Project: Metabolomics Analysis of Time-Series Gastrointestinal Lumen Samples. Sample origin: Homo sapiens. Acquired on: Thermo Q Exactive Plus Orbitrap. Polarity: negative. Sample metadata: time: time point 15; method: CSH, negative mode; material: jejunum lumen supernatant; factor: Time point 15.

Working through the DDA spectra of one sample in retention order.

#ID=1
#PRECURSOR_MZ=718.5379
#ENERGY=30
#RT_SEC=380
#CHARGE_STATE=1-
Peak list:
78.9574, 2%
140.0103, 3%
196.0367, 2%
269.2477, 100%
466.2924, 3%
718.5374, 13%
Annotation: PE 17:0_17:0, C39H78NO8P, [M-H]-; phosphatidylethanolamine by its class-specific fragments. Branching and the place of the chain on the backbone are not determined.

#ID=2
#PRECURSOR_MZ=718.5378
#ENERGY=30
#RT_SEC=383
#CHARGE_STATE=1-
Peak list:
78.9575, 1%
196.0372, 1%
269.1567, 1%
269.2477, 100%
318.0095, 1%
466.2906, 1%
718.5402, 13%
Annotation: [M-H]- of PE 17:0_17:0, C39H78NO8P (rule-based lipid annotation).

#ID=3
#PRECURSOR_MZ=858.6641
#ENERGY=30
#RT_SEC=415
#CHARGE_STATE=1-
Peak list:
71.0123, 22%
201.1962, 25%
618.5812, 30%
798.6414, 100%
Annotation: Lipid HexCer 40:1;O3 (C46H89NO9, [M+CH3COO]-); chains and positions are not fixed. Estimated probability 0.94.

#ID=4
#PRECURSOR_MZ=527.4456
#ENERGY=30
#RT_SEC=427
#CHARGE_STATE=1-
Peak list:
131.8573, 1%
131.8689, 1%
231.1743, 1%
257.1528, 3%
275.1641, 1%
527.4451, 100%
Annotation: C35H59O3-; most likely C35H60O3 as [M-H]-. No structure assigned. Estimated probability 0.95.
Structure candidates for C35H60O3 [M-H]-, most likely first: CCCCCCCCCCCCCCCCCCOC(=O)C=Cc1cc(C(C)(C)C)c(O)c(C(C)(C)C)c1 0.45 | CCCCCCCCCCCCCCCCCCOC(=O)C=Cc1cc(C(C)(C)C)cc(C(C)(C)C)c1O 0.08 | octadecyl 2-(3,5-ditert-butyl-2-hydroxyphenyl)prop-2-enoate, C=C(C(=O)OCCCCCCCCCCCCCCCCCC)c1cc(C(C)(C)C)cc(C(C)(C)C)c1O 0.04 | none of these 0.43

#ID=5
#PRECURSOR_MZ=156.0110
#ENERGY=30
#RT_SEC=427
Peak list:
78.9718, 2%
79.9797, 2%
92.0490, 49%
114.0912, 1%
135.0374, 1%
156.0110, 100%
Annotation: Unknown.

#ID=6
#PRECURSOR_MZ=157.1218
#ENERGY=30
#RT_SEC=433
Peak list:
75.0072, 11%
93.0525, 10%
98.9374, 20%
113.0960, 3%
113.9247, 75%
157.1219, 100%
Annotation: Unassigned.

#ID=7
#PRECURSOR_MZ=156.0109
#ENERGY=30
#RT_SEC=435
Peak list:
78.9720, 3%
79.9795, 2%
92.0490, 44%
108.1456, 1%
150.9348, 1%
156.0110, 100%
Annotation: Unknown.

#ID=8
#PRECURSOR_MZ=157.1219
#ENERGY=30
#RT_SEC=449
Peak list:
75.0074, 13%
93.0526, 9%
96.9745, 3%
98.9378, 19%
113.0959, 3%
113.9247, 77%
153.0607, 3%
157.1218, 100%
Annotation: Not annotated.

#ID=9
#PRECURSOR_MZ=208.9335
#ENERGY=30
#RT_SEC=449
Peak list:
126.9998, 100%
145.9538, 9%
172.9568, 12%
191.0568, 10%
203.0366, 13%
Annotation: Not annotated.

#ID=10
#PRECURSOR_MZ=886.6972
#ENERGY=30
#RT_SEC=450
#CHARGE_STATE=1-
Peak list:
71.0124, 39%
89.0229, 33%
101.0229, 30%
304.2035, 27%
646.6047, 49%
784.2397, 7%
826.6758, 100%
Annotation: Lipid HexCer 42:1;O3 (C48H93NO9, [M+CH3COO]-); chains and positions are not fixed. Estimated probability 0.95.

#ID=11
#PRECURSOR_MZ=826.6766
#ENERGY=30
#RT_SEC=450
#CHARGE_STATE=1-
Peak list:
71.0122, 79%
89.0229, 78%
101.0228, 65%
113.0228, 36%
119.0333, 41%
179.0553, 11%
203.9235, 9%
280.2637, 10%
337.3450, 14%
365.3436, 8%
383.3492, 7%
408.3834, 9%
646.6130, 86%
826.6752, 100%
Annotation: Lipid HexCer 42:1;O3 (C48H93NO9, [M-H]-); chains and positions are not fixed. Estimated probability 0.92.
